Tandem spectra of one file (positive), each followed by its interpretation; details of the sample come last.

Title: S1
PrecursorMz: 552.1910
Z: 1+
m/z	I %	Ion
552.1903	100.0	precursor
406.1328	68.8	C14H25NNaO11+
388.1223	20.5	C14H23NNaO10+
407.1353	13.6
83.0607	10.5
305.0850	9.7	C10H18NaO9+
203.0530	7.6	C6H12NaO6+
244.0801	6.0	C8H15NNaO6+
226.0686	5.6	C8H13NNaO5+
75.0444	5.1
Result: [M+Na]+ of Glycan H-Trisaccharide (C20H35NO15); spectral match. CC(=O)NC1C(O)OC(CO)C(OC2OC(CO)C(O)C(O)C2OC2OC(C)C(O)C(O)C2O)C1O A positional isomer or stereoisomer could give the same spectrum. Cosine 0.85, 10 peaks. Retention time: 0.3 min.

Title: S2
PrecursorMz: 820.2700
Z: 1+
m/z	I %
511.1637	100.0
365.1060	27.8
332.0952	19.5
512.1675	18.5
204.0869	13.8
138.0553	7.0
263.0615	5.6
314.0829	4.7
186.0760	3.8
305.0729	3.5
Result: Unknown. Retention time: 0.3 min.

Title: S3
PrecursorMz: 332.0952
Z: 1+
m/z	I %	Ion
314.0842	100.0	C11H17NNaO8+ loss of H2O
332.0952	91.5	precursor
149.0599	17.4
272.0740	15.5	C9H15NNaO7+ loss of C2H4O2
315.0874	14.0
296.0737	13.6
226.0690	11.3	C8H13NNaO5+
143.0316	10.2	C4H8NaO4+
211.0581	7.9	C8H12NaO5+
252.0843	7.9	C10H15NNaO5+ loss of CH4O4
Result: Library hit: N-acetylneuraminate; C11H19NO9; [M+Na]+; O=C(C)NC1C(O)CC(O)(C(=O)O)OC1C(O)C(O)CO. Co-elutes with S2, which gives this ion as a fragment: possibly formed in the source. Retention time: 0.3 min.

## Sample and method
Species: Homo sapiens
MS platform: Q Exactive
Material: feces
Method: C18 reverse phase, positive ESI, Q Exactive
Time: day 7
Extract: ethanol-water (9:1)
Keywords: SEED, untargeted metabolomics, fecal
MassIVE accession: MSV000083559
